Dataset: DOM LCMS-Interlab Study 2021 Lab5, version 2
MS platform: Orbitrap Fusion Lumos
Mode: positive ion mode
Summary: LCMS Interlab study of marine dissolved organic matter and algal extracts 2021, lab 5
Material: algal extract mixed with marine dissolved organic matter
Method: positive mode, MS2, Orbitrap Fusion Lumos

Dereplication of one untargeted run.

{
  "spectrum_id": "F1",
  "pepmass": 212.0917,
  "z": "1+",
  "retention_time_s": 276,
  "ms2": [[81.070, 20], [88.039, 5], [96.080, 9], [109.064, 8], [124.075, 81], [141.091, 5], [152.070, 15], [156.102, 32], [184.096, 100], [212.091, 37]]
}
Composition C10H14NO4+; not identified further.
Peak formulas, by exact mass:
- 81.070: C6H9+
- 88.039: C3H6NO2+
- 96.080: C6H10N+
- 109.064: C7H9O+
- 124.075: C7H10NO+
- 141.091: C8H13O2+
- 152.070: C8H10NO2+
- 156.102: C8H14NO2+
- 184.096: C9H14NO3+
- 212.091: C10H14NO4+ (precursor)

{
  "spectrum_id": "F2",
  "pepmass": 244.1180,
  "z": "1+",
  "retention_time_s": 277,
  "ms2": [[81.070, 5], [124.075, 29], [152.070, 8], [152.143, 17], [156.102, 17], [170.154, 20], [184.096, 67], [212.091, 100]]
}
Likely formula C11H17NO5 ([M+H]+, ion C11H18NO5+).
Peak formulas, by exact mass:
- 81.070: C6H9+
- 124.075: C7H10NO+
- 152.070: C8H10NO2+
- 156.102: C8H14NO2+
- 184.096: C9H14NO3+
- 212.091: C10H14NO4+

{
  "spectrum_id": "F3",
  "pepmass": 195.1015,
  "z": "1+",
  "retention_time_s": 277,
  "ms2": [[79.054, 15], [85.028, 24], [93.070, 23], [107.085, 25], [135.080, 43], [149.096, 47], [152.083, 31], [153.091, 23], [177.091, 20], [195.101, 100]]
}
Composition C11H15O3+; not identified further.
Peak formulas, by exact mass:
- 79.054: C6H7+
- 85.028: C4H5O2+
- 93.070: C7H9+
- 107.085: C8H11+
- 135.080: C9H11O+
- 149.096: C10H13O+
- 152.083: C9H12O2+•
- 153.091: C9H13O2+
- 177.091: C11H13O2+
- 195.101: C11H15O3+ (precursor)

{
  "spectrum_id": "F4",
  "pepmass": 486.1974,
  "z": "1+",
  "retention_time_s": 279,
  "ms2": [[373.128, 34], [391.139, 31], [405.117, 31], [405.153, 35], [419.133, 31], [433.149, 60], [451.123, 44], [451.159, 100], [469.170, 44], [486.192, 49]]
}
Likely formula C22H28O11 ([M+NH4]+, ion C22H32NO11+).
Peak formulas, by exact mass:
- 373.128: C20H21O7+
- 391.139: C20H23O8+
- 405.117: C20H21O9+
- 405.153: C21H25O8+
- 419.133: C21H23O9+
- 433.149: C22H25O9+
- 451.159: C22H27O10+
- 469.170: C22H29O11+
- 486.192: C22H32NO11+ (precursor)

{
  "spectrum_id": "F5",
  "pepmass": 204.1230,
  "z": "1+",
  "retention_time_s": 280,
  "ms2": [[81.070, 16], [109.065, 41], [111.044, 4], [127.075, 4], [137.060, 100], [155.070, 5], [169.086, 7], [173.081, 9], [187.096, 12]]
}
Composition C9H18NO4+; not identified further.
Peak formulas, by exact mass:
- 81.070: C6H9+
- 109.065: C7H9O+
- 111.044: C6H7O2+
- 127.075: C7H11O2+
- 137.060: C8H9O2+
- 155.070: C8H11O3+
- 169.086: C9H13O3+
- 173.081: C8H13O4+
- 187.096: C9H15O4+

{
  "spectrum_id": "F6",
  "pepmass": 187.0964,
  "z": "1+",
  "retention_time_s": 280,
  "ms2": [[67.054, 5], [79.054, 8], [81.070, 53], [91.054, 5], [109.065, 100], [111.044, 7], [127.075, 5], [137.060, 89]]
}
Composition C9H15O4+; not identified further.
Peak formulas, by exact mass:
- 67.054: C5H7+
- 79.054: C6H7+
- 81.070: C6H9+
- 91.054: C7H7+
- 109.065: C7H9O+
- 111.044: C6H7O2+
- 127.075: C7H11O2+
- 137.060: C8H9O2+

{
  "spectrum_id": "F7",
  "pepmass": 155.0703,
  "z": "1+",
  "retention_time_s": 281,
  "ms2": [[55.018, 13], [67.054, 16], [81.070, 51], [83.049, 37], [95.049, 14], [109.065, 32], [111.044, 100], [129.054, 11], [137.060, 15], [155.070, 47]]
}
Composition C8H11O3+; not identified further.
Peak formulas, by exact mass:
- 55.018: C3H3O+
- 67.054: C5H7+
- 81.070: C6H9+
- 83.049: C5H7O+
- 95.049: C6H7O+
- 109.065: C7H9O+
- 111.044: C6H7O2+
- 129.054: C6H9O3+
- 137.060: C8H9O2+
- 155.070: C8H11O3+ (precursor)

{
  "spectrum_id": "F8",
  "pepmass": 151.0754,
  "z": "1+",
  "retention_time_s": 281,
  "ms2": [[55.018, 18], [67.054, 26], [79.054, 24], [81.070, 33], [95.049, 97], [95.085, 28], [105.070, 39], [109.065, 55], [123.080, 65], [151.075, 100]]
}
Composition C9H11O2+; not identified further.
Peak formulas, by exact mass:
- 55.018: C3H3O+
- 67.054: C5H7+
- 79.054: C6H7+
- 81.070: C6H9+
- 95.049: C6H7O+
- 95.085: C7H11+
- 105.070: C8H9+
- 109.065: C7H9O+
- 123.080: C8H11O+
- 151.075: C9H11O2+ (precursor)

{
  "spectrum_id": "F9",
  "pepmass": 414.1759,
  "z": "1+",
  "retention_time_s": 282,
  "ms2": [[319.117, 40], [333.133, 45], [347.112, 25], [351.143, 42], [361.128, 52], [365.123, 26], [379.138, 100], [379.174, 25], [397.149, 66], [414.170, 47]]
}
Composition C19H28NO9+; not identified further.
Peak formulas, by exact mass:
- 319.117: C17H19O6+
- 333.133: C18H21O6+
- 347.112: C18H19O7+
- 351.143: C18H23O7+
- 361.128: C19H21O7+
- 365.123: C18H21O8+
- 379.138: C19H23O8+
- 397.149: C19H25O9+

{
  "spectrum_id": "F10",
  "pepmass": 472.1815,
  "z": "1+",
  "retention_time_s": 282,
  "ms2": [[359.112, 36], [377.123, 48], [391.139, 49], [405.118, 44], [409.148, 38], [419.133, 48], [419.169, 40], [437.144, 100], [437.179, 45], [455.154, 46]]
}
Likely formula C21H26O11 ([M+NH4]+, ion C21H30NO11+).
Peak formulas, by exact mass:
- 359.112: C19H19O7+
- 377.123: C19H21O8+
- 391.139: C20H23O8+
- 405.118: C20H21O9+
- 409.148: C20H25O9+
- 419.133: C21H23O9+
- 437.144: C21H25O10+
- 455.154: C21H27O11+

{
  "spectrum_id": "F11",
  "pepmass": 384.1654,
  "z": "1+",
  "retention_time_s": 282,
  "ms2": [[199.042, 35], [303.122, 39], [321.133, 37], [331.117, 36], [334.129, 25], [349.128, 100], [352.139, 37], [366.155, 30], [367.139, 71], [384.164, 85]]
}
Composition C18H26NO8+; not identified further.
Peak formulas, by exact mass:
- 303.122: C17H19O5+
- 321.133: C17H21O6+
- 331.117: C18H19O6+
- 334.129: C17H20NO6+
- 349.128: C18H21O7+
- 352.139: C17H22NO7+
- 366.155: C18H24NO7+
- 367.139: C18H23O8+
- 384.164: C18H26NO8+ (precursor)

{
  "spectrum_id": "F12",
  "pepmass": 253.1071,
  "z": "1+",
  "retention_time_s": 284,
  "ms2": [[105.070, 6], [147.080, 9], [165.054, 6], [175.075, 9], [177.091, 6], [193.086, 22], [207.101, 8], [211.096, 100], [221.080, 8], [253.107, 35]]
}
Composition C13H17O5+; not identified further. Possibly formed in the source.
Peak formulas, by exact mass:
- 105.070: C8H9+
- 147.080: C10H11O+
- 165.054: C9H9O3+
- 175.075: C11H11O2+
- 177.091: C11H13O2+
- 193.086: C11H13O3+
- 207.101: C12H15O3+
- 211.096: C11H15O4+
- 221.080: C12H13O4+
- 253.107: C13H17O5+ (precursor)

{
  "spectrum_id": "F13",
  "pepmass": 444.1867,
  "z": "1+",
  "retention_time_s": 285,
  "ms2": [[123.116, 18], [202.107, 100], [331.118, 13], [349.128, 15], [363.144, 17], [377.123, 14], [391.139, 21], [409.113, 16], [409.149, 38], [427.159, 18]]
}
Composition C20H30NO10+; not identified further.
Peak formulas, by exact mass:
- 123.116: C9H15+
- 202.107: C9H16NO4+
- 331.118: C18H19O6+
- 349.128: C18H21O7+
- 363.144: C19H23O7+
- 377.123: C19H21O8+
- 391.139: C20H23O8+
- 409.149: C20H25O9+
- 427.159: C20H27O10+

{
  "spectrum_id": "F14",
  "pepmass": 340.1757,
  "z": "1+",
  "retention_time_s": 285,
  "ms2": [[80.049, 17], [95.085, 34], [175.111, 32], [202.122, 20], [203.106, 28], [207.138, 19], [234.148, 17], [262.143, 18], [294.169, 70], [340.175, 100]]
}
Likely formula C17H25NO6 ([M+H]+, ion C17H26NO6+).
Peak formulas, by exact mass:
- 80.049: C5H6N+
- 95.085: C7H11+
- 175.111: C12H15O+
- 202.122: C13H16NO+
- 203.106: C13H15O2+
- 207.138: C13H19O2+
- 234.148: C14H20NO2+
- 262.143: C15H20NO3+
- 294.169: C16H24NO4+
- 340.175: C17H26NO6+ (precursor)

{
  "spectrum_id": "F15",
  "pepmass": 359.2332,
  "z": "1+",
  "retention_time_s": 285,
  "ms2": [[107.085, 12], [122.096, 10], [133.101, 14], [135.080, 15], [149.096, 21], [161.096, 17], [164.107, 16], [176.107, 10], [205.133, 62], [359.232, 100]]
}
Composition C21H31N2O3+; not identified further.
Peak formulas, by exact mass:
- 107.085: C8H11+
- 122.096: C8H12N+
- 133.101: C10H13+
- 135.080: C9H11O+
- 149.096: C10H13O+
- 161.096: C11H13O+
- 164.107: C10H14NO+
- 176.107: C11H14NO+
- 205.133: C12H17N2O+
- 359.232: C21H31N2O3+ (precursor)

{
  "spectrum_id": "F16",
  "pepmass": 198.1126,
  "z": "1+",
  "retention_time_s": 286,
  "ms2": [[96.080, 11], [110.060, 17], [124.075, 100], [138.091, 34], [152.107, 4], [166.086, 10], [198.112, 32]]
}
Likely formula C10H15NO3 ([M+H]+, ion C10H16NO3+).
Peak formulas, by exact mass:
- 96.080: C6H10N+
- 110.060: C6H8NO+
- 124.075: C7H10NO+
- 138.091: C8H12NO+
- 152.107: C9H14NO+
- 166.086: C9H12NO2+
- 198.112: C10H16NO3+ (precursor)

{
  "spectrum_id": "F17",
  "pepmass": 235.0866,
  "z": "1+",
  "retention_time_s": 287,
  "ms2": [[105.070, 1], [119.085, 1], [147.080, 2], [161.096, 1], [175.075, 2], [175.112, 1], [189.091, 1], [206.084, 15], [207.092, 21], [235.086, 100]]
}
Likely formula C15H10N2O ([M+H]+, ion C15H11N2O+).
Peak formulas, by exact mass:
- 206.084: C14H10N2+•
- 207.092: C14H11N2+
- 235.086: C15H11N2O+ (precursor)

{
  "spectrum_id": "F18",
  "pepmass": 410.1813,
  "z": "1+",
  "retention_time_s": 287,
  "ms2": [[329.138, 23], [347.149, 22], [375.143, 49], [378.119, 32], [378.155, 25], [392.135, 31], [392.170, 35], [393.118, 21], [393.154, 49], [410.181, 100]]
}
Composition C20H28NO8+; not identified further.
Peak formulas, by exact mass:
- 329.138: C19H21O5+
- 347.149: C19H23O6+
- 375.143: C20H23O7+
- 378.155: C19H24NO7+
- 392.170: C20H26NO7+
- 393.154: C20H25O8+
- 410.181: C20H28NO8+ (precursor)

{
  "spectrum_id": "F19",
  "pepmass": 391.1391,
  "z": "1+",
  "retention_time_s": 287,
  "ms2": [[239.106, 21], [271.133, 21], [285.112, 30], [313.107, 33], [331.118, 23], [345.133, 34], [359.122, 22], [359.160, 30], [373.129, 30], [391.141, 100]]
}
Unassigned.

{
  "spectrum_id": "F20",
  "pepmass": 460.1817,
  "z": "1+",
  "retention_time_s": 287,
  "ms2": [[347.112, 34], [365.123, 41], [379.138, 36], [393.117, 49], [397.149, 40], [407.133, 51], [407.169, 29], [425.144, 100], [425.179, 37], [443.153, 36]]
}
Likely formula C20H26O11 ([M+NH4]+, ion C20H30NO11+).
Peak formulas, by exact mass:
- 347.112: C18H19O7+
- 365.123: C18H21O8+
- 379.138: C19H23O8+
- 393.117: C19H21O9+
- 397.149: C19H25O9+
- 407.133: C20H23O9+
- 425.144: C20H25O10+
- 443.153: C20H27O11+
